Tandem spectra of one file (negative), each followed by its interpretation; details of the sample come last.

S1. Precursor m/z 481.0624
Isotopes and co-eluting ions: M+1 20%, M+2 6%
strong (>30%): 275.0201 [C13H7O7-] 300.9992
medium (5-30%): 117.0347 [C8H5O-] 145.0297 [C9H5O2-] 163.0405 [C9H7O3-] 173.0246 185.0245 201.0195 203.0351 [C11H7O4-] 229.0144 257.0099 258.0171 283.9964 481.0627 [C20H17O14- precursor]
-> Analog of Corilagin (O=C(OC1OC2COC(=O)c3cc(O)c(O)c(O)c3-c3c(cc(O)c(O)c3O)C(=O)OC(C2O)C1O)c1cc(O)c(O)c(O)c1); mass difference -152.0110, -C7H4O4. Ion C20H17O14-, neutral C20H18O14. Probably a galloyl group removed; the site is not known. Treat the relationship as a lead only. tR 0.8 min. CE 60.

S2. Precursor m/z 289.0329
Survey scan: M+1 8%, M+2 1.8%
strong (>30%): 191.0564 [C7H11O6- (H3PO4 lost)]
medium (5-30%): 59.0138 [C2H3O2-] 78.9592 [O3P-] 85.0296 [C4H5O2-] 87.0089 [C3H3O3-] 93.0347 [C6H5O- (CH9O9P lost)] 96.9602 96.9696 [H2O4P- (C7H12O6 lost)]
weak (<5%): 71.0139 109.0298 111.0089 [C5H3O3- (C2H11O7P lost)] 111.0453 127.0404 [C6H7O3- (CH7O7P lost)] 191.0202
-> C7H14O10P-; most likely C7H15O10P as [M-H]-. No structure assigned. Estimated probability 0.86. tR 0.8 min. CE 60.
Structure candidates for C7H15O10P [M-H]-, most likely first: 0.07 O=C(O)C(O)CC(O)C(O)C(O)COP(=O)(O)O (in silico) | 0.05 CC(O)(C(=O)O)C(O)C(O)C(O)COP(=O)(O)O (in silico) | 0.88 not listed

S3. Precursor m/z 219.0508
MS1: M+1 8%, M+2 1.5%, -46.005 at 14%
strong (>30%): 71.0138 [C3H3O2- (C5H8O5 lost)] 93.0346 [C6H5O- (C2H6O6 lost)] 129.0194 [C5H5O4- (C3H6O3 lost)] 173.0457 [C7H9O5- (CH2O2 lost)]
medium (5-30%): 57.0345 [C3H5O- (C5H6O6 lost)] 59.0138 [C2H3O2- (C6H8O5 lost)] 67.0189 [C4H3O- (C4H8O6 lost)] 78.9590 80.9633 85.0295 [C4H5O2- (C4H6O5 lost)] 99.0090 [C4H3O3- (C4H8O4 lost)] 111.0091 [C5H3O3- (C3H8O4 lost)] 191.0565 [C7H11O6- (CO lost)] 219.0517 [C8H11O7- precursor]
-> The ion is C8H11O7-. Estimated probability 1.00. tR 0.7 min. CE 60.

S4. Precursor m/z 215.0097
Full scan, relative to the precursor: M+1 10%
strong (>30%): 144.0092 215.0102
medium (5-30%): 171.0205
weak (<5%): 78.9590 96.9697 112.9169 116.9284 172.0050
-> C10H3N2O4-; most likely C10H4N2O4 as [M-H]-. No structure assigned. Estimated probability 0.99. tR 0.8 min. CE 60.
Structure candidates for C10H4N2O4 [M-H]-, most likely first: 0.49 pyrrolo[3,4-f]isoindole-1,3,5,7-tetrone, O=c1[nH]c(=O)c2cc3c(=O)[nH]c(=O)c3cc12 | 0.11 pyrrolo[3,4-e]isoindole-1,3,6,8-tetrone, O=c1[nH]c(=O)c2c1ccc1c(=O)[nH]c(=O)c12 | 0.04 3,5-diiminofuro[3,4-f][2]benzofuran-1,7-dione, N=c1oc(=O)c2cc3c(=O)oc(=N)c3cc12 | 0.36 not listed

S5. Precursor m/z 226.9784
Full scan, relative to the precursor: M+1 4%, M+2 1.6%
strong (>30%): 68.9958 [CF3- (C3HF3O4 lost)] 112.9857 [C2F3O2- (C2HF3O2 lost)]
medium (5-30%): 78.9591
weak (<5%): 96.9697 136.9320
-> The ion is C4HF6O4-. Likely class: Carboxylic acids and derivatives. Estimated probability 0.98. tR 0.8 min. CE 60.

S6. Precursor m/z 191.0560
strong (>30%): 85.0296 [C4H5O2- (C3H6O4 lost)] 87.0088 [C3H3O3- (C4H8O3 lost)] 111.0089 [C5H3O3- (C2H8O3 lost)] 191.0564 [C7H11O6- precursor]
medium (5-30%): 57.0346 [C3H5O- (C4H6O5 lost)] 59.0139 [C2H3O2- (C5H8O4 lost)] 67.0190 [C4H3O- (C3H8O5 lost)] 93.0346 [C6H5O- (CH6O5 lost)]
weak (<5%): 71.0140 109.0297 127.0401 129.0195 [C5H5O4- (C2H6O2 lost)] 173.0095
-> The ion is C7H11O6-. May be an in-source fragment. Estimated probability 1.00. tR 0.8 min. CE 60.

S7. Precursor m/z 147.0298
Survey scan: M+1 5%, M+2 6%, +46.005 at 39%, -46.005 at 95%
strong (>30%): 59.0139 [C2H3O2- (C3H4O3 lost)] 71.0140 [C3H3O2- (C2H4O3 lost)] 85.0295 [C4H5O2- (CH2O3 lost)] 99.0088 [C4H3O3- (CH4O2 lost)] 129.0195 [C5H5O4- (H2O lost)]
medium (5-30%): 57.0346 [C3H5O- (C2H2O4 lost)] 58.9589 73.0295 [C3H5O2- (C2H2O3 lost)] 75.0087 [C2H3O3- (C3H4O2 lost)] 78.9593 87.0088 [C3H3O3- (C2H4O2 lost)] 101.0245 [C4H5O3- (CH2O2 lost)] 103.0401 [C4H7O3- (CO2 lost)] 147.0300 [C5H7O5- precursor]
-> The ion is C5H7O5-. Estimated probability 1.00. tR 0.8 min. CE 60.

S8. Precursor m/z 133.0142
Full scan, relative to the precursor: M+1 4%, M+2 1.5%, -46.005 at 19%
strong (>30%): 71.0139 [C3H3O2- (CH2O3 lost)] 115.0038 [C4H3O4- (H2O lost)] 133.0144 [C4H5O5- precursor]
medium (5-30%): 59.0139 [C2H3O2- (C2H2O3 lost)] 72.9932 [C2HO3- (C2H4O2 lost)] 78.9592 89.0245 [C3H5O3- (CO2 lost)] 96.9697
weak (<5%): 57.0346 75.0087 100.9337 115.9208
-> The ion is C4H5O5-. Estimated probability 1.00. tR 0.8 min. CE 60.

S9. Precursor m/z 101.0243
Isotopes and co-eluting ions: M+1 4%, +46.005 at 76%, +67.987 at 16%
strong (>30%): 59.0140 [C2H3O2- (C2H2O lost)] 73.0296 [C3H5O2- (CO lost)] 83.9309 101.0244 [C4H5O3- precursor]
medium (5-30%): 55.0188 [C3H3O- (CH2O2 lost)] 63.0901 71.0139 [C3H3O2- (CH2O lost)] 79.9760
-> The ion is C4H5O3-. Estimated probability 0.99. tR 0.7 min. CE 60.

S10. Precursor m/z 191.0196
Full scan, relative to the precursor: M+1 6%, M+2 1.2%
strong (>30%): 85.0296 [C4H5O2- (C2H2O5 lost)] 87.0088 [C3H3O3- (C3H4O4 lost)] 111.0089 [C5H3O3- (CH4O4 lost)]
medium (5-30%): 57.0346 [C3H5O- (C3H2O6 lost)] 59.0139 [C2H3O2- acetate or sugar cross-ring ion] 67.0190 [C4H3O- (C2H4O6 lost)] 73.0295 93.0346 109.0295 127.0400 129.0194 [C5H5O4- (CH2O3 lost)] 191.0204 [C6H7O7- precursor]
weak (<5%): 71.0140 81.0344
-> Putatively Citric acid (C6H8O7, [M-H]-): O=C(O)CC(O)(CC(=O)O)C(=O)O Regioisomers cannot be ruled out by MS2. tR 0.7 min. CE 60.

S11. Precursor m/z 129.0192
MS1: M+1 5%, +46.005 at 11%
strong (>30%): 85.0296 [C4H5O2- (CO2 lost)] 129.0196 [C5H5O4- precursor]
medium (5-30%): 53.0475 55.0187 [C3H3O- (C2H2O3 lost)] 57.0345 [C3H5O- (C2O3 lost)] 67.0189 [C4H3O- (CH2O3 lost)] 68.9982 [C3HO2- (C2H4O2 lost)] 73.0610 84.9386 99.9259 101.0247 [C4H5O3- (CO lost)]
-> The ion is C5H5O4-. Estimated probability 1.00. tR 0.8 min. CE 60.

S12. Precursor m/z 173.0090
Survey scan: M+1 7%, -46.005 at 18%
strong (>30%): 85.0296 [C4H5O2- (C2O4 lost)] 93.0346 111.0089 [C5H3O3- (CH2O3 lost)]
medium (5-30%): 67.0190 [C4H3O- (C2H2O5 lost)] 71.0139 [C3H3O2- (C3H2O4 lost)] 73.0296 [C3H5O2- (C3O4 lost)] 83.0139 [C4H3O2- (C2H2O4 lost)] 99.0089 [C4H3O3- (C2H2O3 lost)] 101.0246 [C4H5O3- (C2O3 lost)] 111.0451 129.0194 [C5H5O4- (CO2 lost)] 137.0244 154.9987 173.0093 [C6H5O6- precursor]
-> The ion is C6H5O6-. Estimated probability 0.91. tR 0.7 min. CE 60.

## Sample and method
Organism: Quercus ilex
Acquired on: Thermo Q Exactive Orbitrap
Preparation in this study: Freeze-dried leaf powder extracted with cold 80% ethanol, sonicated, dried and reconstituted in 50% methanol; UHPLC BEH C18 with water/methanol 0.1% formic acid gradient, Q Exactive Orbitrap, positive and negative modes.
Run details: method: negative mode; treatment: combined stress (P. cinnamomi inoculation plus drought); material: leaf; time: day 12; chromatography: Reversed phase; ACQUITY UPLC BEH C18 (100 x 2.1mm,1.7um)
Project: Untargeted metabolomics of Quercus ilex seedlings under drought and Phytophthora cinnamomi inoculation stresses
